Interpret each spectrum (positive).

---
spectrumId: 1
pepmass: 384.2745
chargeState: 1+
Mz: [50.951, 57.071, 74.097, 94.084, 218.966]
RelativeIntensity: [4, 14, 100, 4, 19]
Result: Fragment formulas: 74.097 C4H12N+, 57.071 C4H9+. The ion is C21H38NO5+. (p = 0.96). It comes off at 514 s.
Candidates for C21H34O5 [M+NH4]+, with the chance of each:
tetradecyl 3,4,5-trihydroxybenzoate, CCCCCCCCCCCCCCOC(=O)c1cc(O)c(O)c(O)c1, p=7%
CC(C)CCC(=O)C1(O)C(O)=C(C(=O)CC(C)C)C(=O)C1CCC(C)C, p=4%
none of these, p=89%

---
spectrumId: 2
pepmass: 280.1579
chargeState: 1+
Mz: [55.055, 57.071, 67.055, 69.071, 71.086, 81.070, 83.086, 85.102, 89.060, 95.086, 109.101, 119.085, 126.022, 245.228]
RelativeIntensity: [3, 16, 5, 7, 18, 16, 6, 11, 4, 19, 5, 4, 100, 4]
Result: Assigned ions: 126.022 C2H8NO3S+, 95.086 C7H11+, 71.086 C5H11+. Likely formula C12H25NO4S ([M+H]+, ion C12H26NO4S+). Class: Fatty Acyls. (p = 0.96). It comes off at 527 s.

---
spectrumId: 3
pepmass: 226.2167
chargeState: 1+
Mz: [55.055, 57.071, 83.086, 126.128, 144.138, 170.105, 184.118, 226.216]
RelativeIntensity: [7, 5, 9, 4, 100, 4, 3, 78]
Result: Peaks explained: 144.138 C8H18NO+, 83.086 C6H11+, 57.071 C4H9+, 55.055 C4H7+. Likely formula C14H27NO ([M+H]+, ion C14H28NO+). (p = 0.98). It comes off at 568 s.
Candidates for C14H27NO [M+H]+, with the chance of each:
N-cyclohexyloctanamide, CCCCCCCC(=O)NC1CCCCC1, p=43%
none of these, p=57%

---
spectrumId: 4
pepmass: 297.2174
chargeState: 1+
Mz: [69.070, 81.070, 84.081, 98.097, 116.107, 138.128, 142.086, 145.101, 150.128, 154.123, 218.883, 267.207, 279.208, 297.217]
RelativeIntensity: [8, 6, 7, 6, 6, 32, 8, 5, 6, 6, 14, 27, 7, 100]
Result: Peaks explained: 279.208 C16H27N2O2+, 267.207 C15H27N2O2+, 142.086 C7H12NO2+, 138.128 C9H16N+, 84.081 C5H10N+, 69.070 C5H9+. The ion is C16H29N2O3+. (p = 0.95). It comes off at 547 s.

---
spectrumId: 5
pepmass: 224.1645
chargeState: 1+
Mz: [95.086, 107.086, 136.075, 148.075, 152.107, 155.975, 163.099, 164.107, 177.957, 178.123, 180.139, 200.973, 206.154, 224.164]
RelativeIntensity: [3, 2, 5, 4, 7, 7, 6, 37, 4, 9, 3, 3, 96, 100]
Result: Main product ions: 206.154 C13H20NO+, 178.123 C11H16NO+, 164.107 C10H14NO+, 152.107 C9H14NO+, 136.075 C8H10NO+. Likely formula C13H21NO2 ([M+H]+, ion C13H22NO2+). (p = 0.86). It comes off at 448 s.

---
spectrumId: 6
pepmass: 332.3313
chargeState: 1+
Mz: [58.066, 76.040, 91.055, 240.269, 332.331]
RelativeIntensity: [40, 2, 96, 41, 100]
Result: Assigned ions: 240.269 C16H34N+, 91.055 C7H7+, 58.066 C3H8N+. The ion is C23H42N+. Class: Benzene and substituted derivatives. (p = 1.00). It comes off at 572 s.

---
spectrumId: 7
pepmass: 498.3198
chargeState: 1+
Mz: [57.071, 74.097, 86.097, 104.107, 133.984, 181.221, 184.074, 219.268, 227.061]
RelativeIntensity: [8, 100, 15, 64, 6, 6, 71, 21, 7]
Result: Assigned ions: 184.074 C5H15NO4P+, 74.097 C4H12N+. The ion is C23H49NO8P+. Class: Glycerophospholipids. (p = 0.98). It comes off at 529 s.

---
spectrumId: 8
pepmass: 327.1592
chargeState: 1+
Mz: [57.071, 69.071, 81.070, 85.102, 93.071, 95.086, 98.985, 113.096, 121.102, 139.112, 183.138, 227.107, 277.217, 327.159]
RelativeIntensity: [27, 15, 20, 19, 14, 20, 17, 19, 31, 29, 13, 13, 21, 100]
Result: Assigned ions: 139.112 C9H15O+, 121.102 C9H13+, 113.096 C7H13O+, 95.086 C7H11+, 81.070 C6H9+, 57.071 C4H9+. The ion is C20H23O4+. (p = 1.00). It comes off at 547 s.

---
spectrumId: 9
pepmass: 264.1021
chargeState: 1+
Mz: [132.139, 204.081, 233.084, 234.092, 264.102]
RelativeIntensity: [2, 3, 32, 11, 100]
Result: Peaks explained: 234.092 C16H12NO+, 204.081 C15H10N+. The ion is C17H14NO2+. (p = 1.00). It comes off at 564 s.

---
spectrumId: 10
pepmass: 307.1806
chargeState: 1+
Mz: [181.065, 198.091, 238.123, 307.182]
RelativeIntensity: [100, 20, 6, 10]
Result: Fragments: 238.123 C16H16NO+, 198.091 C13H12NO+, 181.065 C13H9O+. The ion is C20H23N2O+. (p = 0.98). It comes off at 550 s.

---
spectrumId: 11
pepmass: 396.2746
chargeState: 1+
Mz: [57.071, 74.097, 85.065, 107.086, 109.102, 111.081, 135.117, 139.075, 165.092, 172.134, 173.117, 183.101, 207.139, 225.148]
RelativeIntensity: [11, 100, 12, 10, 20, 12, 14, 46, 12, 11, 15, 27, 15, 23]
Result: Main product ions: 139.075 C8H11O2+, 74.097 C4H12N+. The ion is C22H38NO5+. (p = 0.99). It comes off at 484 s.

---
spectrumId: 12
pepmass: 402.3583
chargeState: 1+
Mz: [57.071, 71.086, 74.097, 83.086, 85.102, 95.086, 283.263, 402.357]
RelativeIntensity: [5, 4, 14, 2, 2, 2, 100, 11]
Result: Peaks explained: 283.263 C18H35O2+, 74.097 C4H12N+. The ion is C23H48NO4+. (p = 0.99). It comes off at 561 s.

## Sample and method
Source given for the study: environmental samples
Instrument: Q Exactive HF
Preparation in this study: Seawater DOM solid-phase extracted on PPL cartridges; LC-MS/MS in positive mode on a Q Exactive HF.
Setting: incubation experiment E3
Method: LC-MS/MS positive mode, Q Exactive HF
Material: seawater dissolved organic matter
Extract: PPL solid-phase extraction
Study: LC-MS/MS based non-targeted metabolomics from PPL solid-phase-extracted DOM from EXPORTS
Keywords: DOM, LC-MS/MS
MassIVE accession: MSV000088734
